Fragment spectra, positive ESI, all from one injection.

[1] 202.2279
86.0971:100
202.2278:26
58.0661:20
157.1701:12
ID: The ion is C11H28N3+. Confidence 1.00. Eluted at 6 s.
Structure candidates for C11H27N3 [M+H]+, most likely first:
- 37% 2,6,10-Trimethyl-2,6,10-triazaundecane, CN(C)CCCN(C)CCCN(C)C
- 63% other
Peaks:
- m/z 202.2278 C11H28N3+ (precursor)
- m/z 157.1701 C9H21N2+ (loss of C2H7N)
- m/z 86.0971 C5H12N+
- m/z 58.0661 C3H8N+

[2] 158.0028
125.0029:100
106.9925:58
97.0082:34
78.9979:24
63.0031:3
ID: Unknown. Eluted at 9 s.

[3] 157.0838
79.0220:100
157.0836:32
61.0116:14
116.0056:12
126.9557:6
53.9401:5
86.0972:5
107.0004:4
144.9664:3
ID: No annotation. Eluted at 12 s.

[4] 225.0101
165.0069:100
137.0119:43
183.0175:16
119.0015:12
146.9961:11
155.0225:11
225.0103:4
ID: Tentative composition C7H10KN2O2S+. Confidence 0.85. Eluted at 15 s.
Peaks:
- m/z 225.0103 C7H10KN2O2S+ (precursor)
- m/z 165.0069 C5H6KN2O2+ (loss of C2H4S)
- m/z 155.0225 C4H8KN2O2+ (loss of C3H2S)
- m/z 146.9961 C5H4KN2O+ (loss of C2H6OS)
- m/z 137.0119 C4H6KN2O+ (loss of C3H4OS)
- m/z 119.0015 C4H4KN2+

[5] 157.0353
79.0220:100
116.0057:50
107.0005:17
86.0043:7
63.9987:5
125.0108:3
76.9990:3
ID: The ion is C4H13O2S2+. Confidence 0.99. Eluted at 15 s.
Peaks:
- m/z 79.0220 C2H7OS+ (loss of C2H6OS)

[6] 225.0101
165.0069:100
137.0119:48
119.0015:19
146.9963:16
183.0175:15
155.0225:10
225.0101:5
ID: Tentative composition C7H10KN2O2S+. Confidence 0.85. Eluted at 39 s.
Peaks:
- m/z 225.0101 C7H10KN2O2S+ (precursor)
- m/z 165.0069 C5H6KN2O2+ (loss of C2H4S)
- m/z 155.0225 C4H8KN2O2+ (loss of C3H2S)
- m/z 146.9963 C5H4KN2O+ (loss of C2H6OS)
- m/z 137.0119 C4H6KN2O+ (loss of C3H4OS)
- m/z 119.0015 C4H4KN2+

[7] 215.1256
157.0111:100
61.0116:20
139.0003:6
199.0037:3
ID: Unassigned. Eluted at 69 s.

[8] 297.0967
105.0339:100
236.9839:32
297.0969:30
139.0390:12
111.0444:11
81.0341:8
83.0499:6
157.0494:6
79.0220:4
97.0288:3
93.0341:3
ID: Likely formula C14H16O7 ([M+H]+, ion C14H17O7+). Confidence 0.93. Eluted at 79 s.
Structure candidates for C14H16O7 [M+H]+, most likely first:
- 10% 3-benzoyloxy-1,4,5-trihydroxycyclohexane-1-carboxylic acid, O=C(OC1CC(O)(C(=O)O)CC(O)C1O)c1ccccc1 (in silico)
- 4% (1,2,3,4-tetrahydroxy-5-oxocyclohexyl)methyl benzoate, O=C(OCC1(O)CC(=O)C(O)C(O)C1O)c1ccccc1
- 86% other
Peaks:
- m/z 297.0969 C14H17O7+ (precursor)
- m/z 157.0494 C7H9O4+
- m/z 139.0390 C7H7O3+
- m/z 111.0444 C6H7O2+
- m/z 105.0339 C7H5O+
- m/z 83.0499 C5H7O+
- m/z 81.0341 C5H5O+

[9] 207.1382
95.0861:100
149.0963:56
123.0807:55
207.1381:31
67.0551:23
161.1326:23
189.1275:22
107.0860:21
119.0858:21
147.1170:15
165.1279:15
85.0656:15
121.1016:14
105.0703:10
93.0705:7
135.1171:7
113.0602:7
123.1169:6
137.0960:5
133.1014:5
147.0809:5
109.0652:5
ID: The ion is C13H19O2+. Confidence 1.00. Eluted at 88 s.
Structure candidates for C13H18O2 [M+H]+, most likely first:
- 8% 4-Oxo-b-ionone, CC(=O)C=CC1=C(C)C(=O)CCC1(C)C
- 5% 3,5,5-trimethyl-4-[(E)-3-oxobut-1-enyl]cyclohex-2-en-1-one, CC(=O)C=CC1C(C)=CC(=O)CC1(C)C
- 87% other
Peaks:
- m/z 207.1381 C13H19O2+ (precursor)
- m/z 189.1275 C13H17O+ (loss of H2O)
- m/z 165.1279 C11H17O+ (loss of C2H2O)
- m/z 161.1326 C12H17+ (loss of CH2O2)
- m/z 149.0963 C10H13O+ (loss of C3H6O)
- m/z 147.1170 C11H15+ (loss of C2H4O2)
- m/z 147.0809 C10H11O+ (loss of C3H8O)
- m/z 137.0960 C9H13O+ (loss of C4H6O)
- m/z 135.1171 C10H15+ (loss of C3H4O2)
- m/z 133.1014 C10H13+ (loss of C3H6O2)
- m/z 123.1169 C9H15+ (loss of C4H4O2)
- m/z 123.0807 C8H11O+ (loss of C5H8O)
- m/z 121.1016 C9H13+ (loss of C4H6O2)
- m/z 119.0858 C9H11+ (loss of C4H8O2)
- m/z 113.0602 C6H9O2+ (loss of C7H10)
- m/z 109.0652 C7H9O+ (loss of C6H10O)
- m/z 107.0860 C8H11+
- m/z 105.0703 C8H9+
- m/z 95.0861 C7H11+
- m/z 93.0705 C7H9+
- m/z 85.0656 C5H9O+
- m/z 67.0551 C5H7+

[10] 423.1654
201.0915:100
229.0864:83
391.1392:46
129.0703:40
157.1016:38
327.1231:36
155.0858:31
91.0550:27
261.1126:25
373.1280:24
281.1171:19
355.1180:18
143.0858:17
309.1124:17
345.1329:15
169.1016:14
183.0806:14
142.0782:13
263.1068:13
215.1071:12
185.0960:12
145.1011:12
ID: The ion is C21H27O9+. Confidence 0.98. Eluted at 96 s.
Peaks:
- m/z 391.1392 C20H23O8+ (loss of CH4O)
- m/z 373.1280 C20H21O7+ (loss of CH6O2)
- m/z 355.1180 C20H19O6+ (loss of CH8O3)
- m/z 345.1329 C19H21O6+ (loss of C2H6O3)
- m/z 327.1231 C19H19O5+ (loss of C2H8O4)
- m/z 309.1124 C19H17O4+
- m/z 281.1171 C18H17O3+
- m/z 263.1068 C18H15O2+
- m/z 261.1126 C15H17O4+
- m/z 229.0864 C14H13O3+
- m/z 215.1071 C14H15O2+
- m/z 201.0915 C13H13O2+
- m/z 185.0960 C13H13O+
- m/z 183.0806 C13H11O+
- m/z 169.1016 C13H13+
- m/z 157.1016 C12H13+
- m/z 155.0858 C12H11+
- m/z 145.1011 C11H13+
- m/z 143.0858 C11H11+
- m/z 142.0782 C11H10+•
- m/z 129.0703 C10H9+
- m/z 91.0550 C7H7+

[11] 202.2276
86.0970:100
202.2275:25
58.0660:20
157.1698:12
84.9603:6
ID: The ion is C11H28N3+. Class: Organonitrogen compounds. Confidence 1.00. Eluted at 108 s.
Structure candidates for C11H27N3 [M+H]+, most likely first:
- 51% 2,6,10-Trimethyl-2,6,10-triazaundecane, CN(C)CCCN(C)CCCN(C)C
- 49% other
Peaks:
- m/z 202.2275 C11H28N3+ (precursor)
- m/z 157.1698 C9H21N2+ (loss of C2H7N)
- m/z 86.0970 C5H12N+
- m/z 58.0660 C3H8N+

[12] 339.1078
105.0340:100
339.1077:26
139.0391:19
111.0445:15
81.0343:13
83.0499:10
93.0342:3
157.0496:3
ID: Tentative composition C16H19O8+. Confidence 0.79. Eluted at 111 s.
Peaks:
- m/z 339.1077 C16H19O8+ (precursor)
- m/z 139.0391 C7H7O3+
- m/z 111.0445 C6H7O2+
- m/z 105.0340 C7H5O+
- m/z 83.0499 C5H7O+
- m/z 81.0343 C5H5O+

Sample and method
Organism or sample type: Croton meridionalis
MS platform: Q Exactive
Run details: extract: ethyl acetate (100%); method: Q Exactive, reverse phase C18, ESI positive; material: leaves
Study: sdiv ecometabolomics toydataset
Tags: ecometabolomics
